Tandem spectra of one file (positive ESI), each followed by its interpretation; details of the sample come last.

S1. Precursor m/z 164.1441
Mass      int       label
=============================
93.0709   3         C7H9+
107.0678  3
120.0785  13
121.0867  5
132.0820  3
134.0963  28        C9H12N+
135.1028  50
136.1048  6
147.1007  3
148.1118  13        C10H14N+
149.1201  12
150.1196  3
154.0810  3
164.1423  100       C11H18N+ (precursor)
ID: Likely formula C11H17N ([M+H]+, ion C11H18N+). Estimated probability 0.97. Retention 14.0 min.

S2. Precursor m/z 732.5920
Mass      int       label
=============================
116.0509  8         C8H6N+
184.0705  14
227.0721  8
282.1252  9
308.2888  10
588.5322  12
589.5519  35
590.5604  14        C35H77NO3P+
591.5709  100       C39H75O3+
592.5748  43
593.5728  16
729.5645  10
730.5735  20
732.5849  60        C41H83NO7P+ (precursor)
ID: Ion formula C41H83NO7P+; adduct and structure open. Likely class: Glycerophospholipids. Estimated probability 0.92. Retention 12.9 min.

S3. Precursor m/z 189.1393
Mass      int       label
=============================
117.0693  10        C9H9+
118.0641  8         C8H8N+
133.0797  15
134.0953  32        C9H12N+
135.1053  11
142.1627  8
146.0977  9         C10H12N+
148.1140  14
149.1206  31
150.1272  12        C10H16N+
159.0874  10
173.1117  9
174.1165  9
189.1375  100       C12H17N2+ (precursor)
ID: Ion formula C12H17N2+; adduct and structure open. Estimated probability 0.99. Retention 13.0 min.

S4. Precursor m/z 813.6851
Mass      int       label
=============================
135.0018  8
150.1290  31        C10H16N+
184.0738  100
185.0771  13
226.9507  10
270.9763  6
331.2313  6
474.9480  7
810.5959  7
810.6460  9
811.6122  7
811.6771  8
811.7415  7
813.6799  25        C47H94N2O6P+ (precursor)
ID: Level 3: SM 42:2;O2 | C47H93N2O6P | [M+H]+. Only the total of carbons and double bonds is known. Retention 14.4 min.

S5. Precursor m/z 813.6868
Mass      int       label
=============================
124.9990  15
150.1272  85        C10H16N+
181.1248  14
184.0724  100       C5H15NO4P+
185.9942  13        C6H5NO4P+
217.0949  13
261.1770  15
271.9773  17
408.9636  14
674.5911  28
675.6029  26
809.5176  14
810.7681  22
811.5853  15
ID: [M+H]+ of SM 42:2;O2, C47H93N2O6P (rule-based lipid annotation). Retention 14.2 min.

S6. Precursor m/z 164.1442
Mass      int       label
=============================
109.0795  5
117.9581  6
120.0806  7         C8H10N+
121.0904  13
122.1007  7
124.0879  6
134.0968  15        C9H12N+
135.1039  46
147.0880  5
148.1124  11        C10H14N+
149.1180  28
162.1082  4
162.1257  8
164.1433  100       C11H18N+ (precursor)
ID: Likely formula C11H17N ([M+H]+, ion C11H18N+). Likely class: Pyridines and derivatives. Estimated probability 0.95. Retention 13.0 min.

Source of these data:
Source given for the study: mixed oral bacterial isolates
MS platform: maXis
Preparation in this study: Biofilm ethyl acetate extraction, then acetonitrile/methanol; UHPLC Kinetex C18 with maXis qTOF, positive ESI, m/z 100-2000, data-dependent MS/MS.
Material: biofilm extract
Title: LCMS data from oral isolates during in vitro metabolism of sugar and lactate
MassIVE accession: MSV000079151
